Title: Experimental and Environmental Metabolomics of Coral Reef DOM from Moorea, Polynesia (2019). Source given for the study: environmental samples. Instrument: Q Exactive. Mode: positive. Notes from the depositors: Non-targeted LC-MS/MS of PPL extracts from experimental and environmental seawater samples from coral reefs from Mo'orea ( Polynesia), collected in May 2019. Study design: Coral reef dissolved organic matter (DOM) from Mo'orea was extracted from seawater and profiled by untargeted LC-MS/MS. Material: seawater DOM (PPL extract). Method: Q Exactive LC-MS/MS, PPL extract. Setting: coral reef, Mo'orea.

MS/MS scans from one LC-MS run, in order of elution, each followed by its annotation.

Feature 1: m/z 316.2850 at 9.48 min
81.0701; 861 (C6H9+) / 83.0858; 692 (C6H11+) / 93.0700; 266 (C7H9+) / 95.0857; 999 (C7H11+) / 97.1014; 657 (C7H13+) / 107.0857; 309 (C8H11+) / 109.1013; 733 (C8H13+) / 119.0857; 332 (C9H11+ (C9H27NO3 lost)) / 121.1013; 319 (C9H13+ (C9H25NO3 lost)) / 123.1169; 380 (C9H15+ (C9H23NO3 lost)) / 133.1013; 452 (C10H13+ (C8H25NO3 lost)) / 147.1170; 326 (C11H15+ (C7H23NO3 lost)) / 161.1327; 311 (C12H17+ (C6H21NO3 lost)) / 175.0757; 282 / 245.2268; 798 (C18H29+ (H9NO3 lost)) / 263.2374; 771 (C18H31O+ (2 H2O + NH3 lost)) / 280.2638; 476 (C18H34NO+ (2 H2O lost)) / 298.2754; 425.
ID: The ion is C18H38NO3+. Estimated probability 1.00.

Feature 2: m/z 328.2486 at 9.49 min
81.0701; 51 (C6H9+) / 85.0649; 50 (C5H9O+) / 93.0700; 104 (C7H9+) / 97.1013; 90 (C7H13+) / 98.9842; 771 / 99.0441; 193 (C5H7O2+) / 105.0699; 59 (C8H9+) / 107.0856; 255 (C8H11+) / 125.0962; 436 (C8H13O+) / 132.0656; 156 / 133.1012; 169 (C10H13+ (C8H21NO4 lost)) / 142.0500; 122 / 143.1068; 999 (C8H15O2+ (C10H19NO2 lost)) / 151.1118; 156 (C10H15O+ (C8H19NO3 lost)) / 169.1224; 43 (C10H17O2+ (C8H17NO2 lost)) / 174.0762; 330 (C7H12NO4+ (C11H22 lost)) / 174.9922; 83.
ID: The ion is C18H34NO4+. Estimated probability 0.98.

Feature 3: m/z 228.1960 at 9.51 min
81.0701; 407 (C6H9+ (C7H17NO2 lost)) / 83.0858; 353 (C6H11+ (C7H15NO2 lost)) / 93.0700; 136 (C7H9+ (C6H17NO2 lost)) / 95.0856; 999 (C7H11+ (C6H15NO2 lost)) / 97.0649; 87 (C6H9O+ (C7H17NO lost)) / 97.1013; 293 (C7H13+ (C6H13NO2 lost)) / 109.1013; 642 (C8H13+ (C5H13NO2 lost)) / 111.0805; 116 (C7H11O+ (C6H15NO lost)) / 119.0856; 200 (C9H11+ (C4H15NO2 lost)) / 133.1013; 240 (C10H13+ (C3H13NO2 lost)) / 137.0963; 96 / 147.1170; 148 (C11H15+ (C2H11NO2 lost)) / 149.1327; 83 (C11H17+ (C2H9NO2 lost)) / 151.1483; 126 (C11H19+ (C2H7NO2 lost)) / 175.1483; 764 (C13H19+ (2 H2O + NH3 lost)) / 193.1589; 319 (C13H21O+ (H2O + NH3 lost)) / 211.1695; 108 (C13H23O2+ (NH3 lost)) / 228.1964; 159 (precursor).
ID: The ion is C13H26NO2+. Likely class: Fatty Acyls. Estimated probability 1.00.

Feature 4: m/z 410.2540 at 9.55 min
81.0701; 140 (C6H9+) / 83.0494; 121 (C5H7O+) / 89.0598; 697 / 93.0700; 183 (C7H9+) / 95.0857; 148 (C7H11+) / 101.0599; 186 (C5H9O2+) / 107.0857; 154 (C8H11+) / 109.1013; 158 (C8H13+) / 111.0442; 394 (C6H7O2+) / 119.0857; 140 (C9H11+) / 129.0548; 162 (C6H9O3+) / 133.0860; 357 / 133.1012; 182 (C10H13+) / 187.0967; 309 (C9H15O4+) / 195.1229; 999 (C8H19O5+) / 245.1383; 964 (C12H21O5+ (C10H15NO lost)) / 357.2074; 121 (C22H29O4+ (2 H2O + NH3 lost)) / 375.2169; 166 (C22H31O5+ (H2O + NH3 lost)).
ID: The ion is C22H36NO6+. Estimated probability 0.99.

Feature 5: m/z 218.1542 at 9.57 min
118.0653; 47 (C8H8N+ (C6H12O lost)) / 119.0493; 915 (C8H7O+ (C6H13N lost)) / 146.0964; 59 (C10H12N+ (C4H8O lost)) / 164.1072; 594 (C10H14NO+ (C4H6 lost)) / 218.1541; 999 (precursor).
ID: C14H20NO+; most likely C14H19NO as [M+H]+. No structure assigned. Likely class: Benzene and substituted derivatives. Estimated probability 0.98.

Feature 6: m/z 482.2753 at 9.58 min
89.0599; 264 (C4H9O2+) / 107.0858; 54 (C8H11+) / 117.0912; 214 (C6H13O2+) / 133.1014; 63 (C10H13+) / 135.1017; 999 (C6H15O3+) / 193.1016; 72 (C15H13+) / 221.0966; 123 (C16H13O+) / 235.1122; 122 (C17H15O+) / 237.0914; 331 (C16H13O2+) / 239.1075; 66 (C16H15O2+) / 253.1226; 80 (C17H17O2+) / 263.1071; 234 (C18H15O2+) / 267.1390; 56 / 281.1176; 557 / 295.1335; 105 / 313.1440; 550 / 331.1548; 88 / 375.1810; 63.
ID: C25H40NO8+; most likely C25H36O8 as [M+NH4]+. No structure assigned. Estimated probability 0.95.

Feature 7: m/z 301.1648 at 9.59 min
81.0701; 106 (C6H9+) / 93.0700; 101 (C7H9+) / 95.0857; 140 (C7H11+) / 107.0856; 475 (C8H11+ (C7H14O6 lost)) / 109.1013; 111 (C8H13+ (C7H12O6 lost)) / 113.0599; 205 (C6H9O2+ (C9H16O4 lost)) / 121.1013; 485 (C9H13+ (C6H12O6 lost)) / 135.0806; 353 (C9H11O+ (C6H14O5 lost)) / 149.0963; 999 (C10H13O+ (C5H12O5 lost)) / 163.0756; 457 (C10H11O2+ (C5H14O4 lost)) / 177.0912; 866 / 181.1225; 421 (C11H17O2+ (C4H8O4 lost)) / 191.1068; 205 (C12H15O2+ (C3H10O4 lost)) / 209.1173; 785 (C12H17O3+ (C3H8O3 lost)) / 237.1123; 360 (C13H17O4+ (C2H8O2 lost)) / 241.1420; 286 / 269.1382; 131 (C14H21O5+ (CH4O lost)) / 283.1692; 186.
ID: C15H25O6+; most likely C15H24O6 as [M+H]+. No structure assigned. Estimated probability 0.94.

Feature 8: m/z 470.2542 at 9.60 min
129.0700; 43 (C10H9+) / 143.0857; 67 (C11H11+) / 145.1014; 130 (C11H13+) / 159.0807; 47 (C11H11O+) / 171.0807; 999 (C12H11O+) / 173.0964; 124 (C12H13O+) / 185.0963; 49 (C13H13O+) / 209.0963; 56 (C15H13O+) / 339.1747; 48 (C25H23O+ (C2H13NO5 lost)) / 349.1592; 50 / 367.1696; 123 (C26H23O2+ (CH13NO4 lost)) / 385.1803; 52 (C26H25O3+ (CH11NO3 lost)) / 417.2062; 65 (C27H29O4+ (2 H2O + NH3 lost)).
ID: C27H36NO6+; most likely C27H32O6 as [M+NH4]+. No structure assigned. Estimated probability 0.99.

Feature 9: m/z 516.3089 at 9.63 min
86.0966; 207 (C5H12N+) / 89.0598; 70 / 93.0699; 64 (C7H9+) / 95.0857; 47 (C7H11+) / 99.0442; 88 (C5H7O2+) / 104.1071; 828 (C5H14NO+) / 105.0701; 54 (C8H9+) / 107.0858; 53 (C8H11+) / 109.0649; 42 (C7H9O+) / 117.0911; 67 (C6H13O2+) / 119.0855; 51 (C9H11+) / 125.0000; 78 (C2H6O4P+) / 131.0858; 44 (C10H11+) / 133.1014; 47 (C10H13+) / 184.0735; 999 (C5H15NO4P+) / 355.1701; 47 / 498.2992; 77 (C26H45NO6P+ (H2O lost)) / 516.3141; 165 (precursor).
ID: [M+H]+ of LPC 18:4, C26H46NO7P (rule-based lipid annotation).

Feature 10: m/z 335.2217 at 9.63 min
91.0543; 121 (C7H7+) / 95.0856; 84 (C7H11+) / 105.0700; 197 (C8H9+) / 109.1014; 102 (C8H13+) / 117.0700; 113 (C9H9+) / 119.0857; 93 (C9H11+) / 129.0701; 81 (C10H9+) / 131.0857; 410 (C10H11+) / 145.0650; 272 (C10H9O+ (C10H22O3 lost)) / 145.1014; 298 (C11H13+ (C9H18O4 lost)) / 157.0650; 999 (C11H9O+ (C9H22O3 lost)) / 171.0807; 145 (C12H11O+ (C8H20O3 lost)) / 201.1640; 168 (C15H21+ (C5H10O4 lost)) / 211.1120; 289 / 239.1071; 209 / 271.1484; 128 / 299.1426; 185 / 317.1532; 348.
ID: C20H31O4+; most likely C20H30O4 as [M+H]+. No structure assigned. Estimated probability 0.92.

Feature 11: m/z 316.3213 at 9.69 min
85.1014; 19 (C6H13+) / 88.0758; 125 / 106.0863; 240 / 298.3107; 11 (C19H40NO+ (H2O lost)) / 316.3214; 999 (precursor).
ID: The ion is C19H42NO2+. Estimated probability 1.00.

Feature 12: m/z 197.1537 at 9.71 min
79.0545; 7 (C6H7+ (C6H14O2 lost)) / 81.0701; 39 (C6H9+ (C6H12O2 lost)) / 83.0494; 27 (C5H7O+ (C7H14O lost)) / 83.0857; 42 (C6H11+ (C6H10O2 lost)) / 85.0286; 6 (C4H5O2+ (C8H16 lost)) / 95.0856; 111 (C7H11+ (C5H10O2 lost)) / 97.1013; 46 (C7H13+ (C5H8O2 lost)) / 109.0649; 42 (C7H9O+ (C5H12O lost)) / 109.1013; 46 (C8H13+ (C4H8O2 lost)) / 113.0598; 6 (C6H9O2+ (C6H12 lost)) / 123.0805; 131 (C8H11O+ (C4H10O lost)) / 126.0676; 16 / 127.0754; 90 (C7H11O2+ (C5H10 lost)) / 141.0911; 48 (C8H13O2+ (C4H8 lost)) / 151.1483; 55 (C11H19+ (CH2O2 lost)) / 165.0700; 6 / 179.1429; 8 (C12H19O+ (H2O lost)) / 197.1537; 999 (precursor).
ID: C12H21O2+; most likely C12H20O2 as [M+H]+. No structure assigned. Estimated probability 0.99.
Ranked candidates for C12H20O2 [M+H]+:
- 3,4,5-Trimethyl-5-pentyl-5H-furan-2-one, CCCCCC1(C)OC(=O)C(C)=C1C (9%)
- 2-hexyl-2,5-dimethylfuran-3-one, CCCCCCC1(C)OC(C)=CC1=O (4%)
- 4-hexyl-5,5-dimethylfuran-2-one, CCCCCCC1=CC(=O)OC1(C)C (3%)
- something else (84%)

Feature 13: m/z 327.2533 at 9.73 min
81.0701; 316 (C6H9+) / 85.1014; 810 (C6H13+) / 93.0700; 272 (C7H9+) / 95.0856; 447 (C7H11+) / 98.9843; 445 / 103.0755; 999 (C5H11O2+) / 107.0856; 293 (C8H11+) / 113.0962; 790 (C7H13O+) / 121.1013; 464 (C9H13+) / 139.1119; 320 (C9H15O+ (C10H20O3 lost)) / 149.0963; 260 (C10H13O+ (C9H22O3 lost)) / 155.1069; 221 (C9H15O2+ (C10H20O2 lost)) / 165.1277; 227 (C11H17O+ (C8H18O3 lost)) / 183.1381; 276 (C11H19O2+ (C8H16O2 lost)) / 215.0682; 296 / 277.2165; 925 (C18H29O2+ (CH6O2 lost)) / 295.2270; 477 (C18H31O3+ (CH4O lost)) / 309.2442; 367.
ID: C19H35O4+; most likely C19H34O4 as [M+H]+. No structure assigned. Likely class: Fatty Acyls. Estimated probability 0.92.

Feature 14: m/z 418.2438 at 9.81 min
83.0493; 49 (C5H7O+) / 101.0598; 179 (C5H9O2+) / 111.0441; 404 (C6H7O2+) / 129.0547; 500 (C6H9O3+) / 147.0653; 250 (C6H11O4+) / 183.1017; 436 (C10H15O3+) / 201.1122; 999 (C10H17O4+) / 255.1592; 239 (C14H23O4+ (C6H13NO4 lost)) / 329.1594; 40 (C16H25O7+ (C4H11NO lost)) / 401.2174; 517 (C20H33O8+ (NH3 lost)).
ID: The ion is C20H36NO8+. Estimated probability 1.00.

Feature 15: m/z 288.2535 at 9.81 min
88.0758; 511 (C4H10NO+) / 106.0864; 999 (C4H12NO2+ (C12H22O lost)) / 227.2008; 237 (C14H27O2+ (C2H7NO lost)).
ID: [M+H]+ of C16H33NO3: Lauryl diethanolamide, CCCCCCCCCCCC(=O)N(CCO)CCO, or an isomer much like it. Likely class: Fatty Acyls. Estimated probability 0.99.
Ranked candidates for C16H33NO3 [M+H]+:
- Lauryl diethanolamide, CCCCCCCCCCCC(=O)N(CCO)CCO (10%)
- something else (90%)

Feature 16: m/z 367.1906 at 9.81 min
91.0543; 104 (C7H7+) / 105.0700; 124 (C8H9+) / 117.0699; 82 (C9H9+) / 129.0699; 90 (C10H9+) / 131.0856; 606 (C10H11+) / 143.0857; 195 (C11H11+) / 145.1013; 286 (C11H13+) / 155.0856; 361 (C12H11+) / 159.0806; 999 (C11H11O+) / 171.0805; 214 (C12H11O+ (C11H16O3 lost)) / 173.0963; 99 (C12H13O+ (C11H14O3 lost)) / 185.0962; 123 (C13H13O+ (C10H14O3 lost)) / 207.1173; 54 (C16H15+ (C7H12O4 lost)) / 285.1640; 339 (C22H21+ (CH6O4 lost)) / 295.1484; 49 (C23H19+ (H8O4 lost)) / 303.1744; 49 (C22H23O+ (CH2O2 + H2O lost)) / 313.1589; 339 (C23H21O+ (3 H2O lost)) / 331.1693; 152 (C23H23O2+ (2 H2O lost)).
ID: The ion is C23H27O4+. Estimated probability 0.99.

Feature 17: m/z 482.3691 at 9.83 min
81.0701; 196 (C6H9+) / 89.0598; 79 (C4H9O2+) / 95.0856; 89 (C7H11+) / 97.0649; 106 (C6H9O+) / 99.0806; 318 (C6H11O+) / 101.0962; 97 (C6H13O+) / 105.0700; 81 (C8H9+) / 115.0755; 435 (C6H11O2+) / 117.0911; 210 (C6H13O2+) / 119.0858; 73 (C9H11+) / 133.1012; 93 (C10H13+) / 135.0805; 118 (C9H11O+) / 135.1016; 82 (C6H15O3+) / 157.1225; 999 (C9H17O2+) / 175.1332; 83 (C9H19O3+) / 253.1221; 79 / 281.1170; 84 / 313.1440; 74.
ID: C24H52NO8+; most likely C24H48O8 as [M+NH4]+. No structure assigned. Estimated probability 0.92.

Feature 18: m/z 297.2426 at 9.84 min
81.0701; 216 (C6H9+) / 91.0543; 140 (C7H7+) / 93.0700; 199 (C7H9+) / 95.0856; 173 (C7H11+) / 105.0699; 142 (C8H9+ (C10H24O3 lost)) / 107.0856; 283 (C8H11+ (C10H22O3 lost)) / 109.1013; 505 (C8H13+ (C10H20O3 lost)) / 111.1169; 629 (C8H15+ (C10H18O3 lost)) / 121.1012; 108 (C9H13+ (C9H20O3 lost)) / 123.1168; 159 (C9H15+ (C9H18O3 lost)) / 133.1013; 844 (C10H13+ (C8H20O3 lost)) / 135.1168; 142 (C10H15+ (C8H18O3 lost)) / 151.1118; 999 (C10H15O+ (C8H18O2 lost)) / 169.1224; 387 (C10H17O2+ (C8H16O lost)) / 187.1330; 191 (C10H19O3+ (C8H14 lost)) / 237.0912; 198 / 261.1852; 122 / 297.2421; 190 (precursor).
ID: The ion is C18H33O3+. Estimated probability 0.97.

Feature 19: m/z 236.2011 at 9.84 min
79.0545; 69 (C6H7+ (C9H19NO lost)) / 81.0701; 240 (C6H9+ (C9H17NO lost)) / 93.0700; 100 (C7H9+ (C8H17NO lost)) / 95.0856; 301 (C7H11+ (C8H15NO lost)) / 107.0856; 117 (C8H11+ (C7H15NO lost)) / 109.1013; 159 (C8H13+ (C7H13NO lost)) / 119.0856; 145 (C9H11+ (C6H15NO lost)) / 121.1012; 379 (C9H13+ (C6H13NO lost)) / 131.0856; 87 / 133.1012; 115 (C10H13+ (C5H13NO lost)) / 135.1169; 446 (C10H15+ (C5H11NO lost)) / 137.0962; 96 (C9H13O+ (C6H13N lost)) / 145.1012; 167 / 159.1170; 77 (C12H15+ (C3H11NO lost)) / 173.1326; 105 (C13H17+ (C2H9NO lost)) / 201.1638; 651 (C15H21+ (H2O + NH3 lost)) / 219.1745; 367 (C15H23O+ (NH3 lost)) / 236.2010; 999 (precursor).
ID: The ion is C15H26NO+. Estimated probability 1.00.

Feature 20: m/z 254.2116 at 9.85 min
79.0545; 187 (C6H7+ (C9H21NO2 lost)) / 81.0701; 681 (C6H9+ (C9H19NO2 lost)) / 83.0857; 206 (C6H11+ (C9H17NO2 lost)) / 93.0700; 279 (C7H9+ (C8H19NO2 lost)) / 95.0856; 999 (C7H11+ (C8H17NO2 lost)) / 107.0855; 274 (C8H11+ (C7H17NO2 lost)) / 109.1013; 562 (C8H13+ (C7H15NO2 lost)) / 119.0856; 315 (C9H11+ (C6H17NO2 lost)) / 121.1012; 681 (C9H13+ (C6H15NO2 lost)) / 133.1013; 205 (C10H13+ (C5H15NO2 lost)) / 135.1169; 658 (C10H15+ (C5H13NO2 lost)) / 137.0961; 184 (C9H13O+ (C6H15NO lost)) / 145.1013; 284 / 201.1638; 900 (C15H21+ (2 H2O + NH3 lost)) / 219.1746; 403 (C15H23O+ (H2O + NH3 lost)) / 236.1152; 269 / 237.1852; 566 (C15H25O2+ (NH3 lost)) / 254.2119; 322 (precursor).
ID: The ion is C15H28NO2+. Estimated probability 0.97.
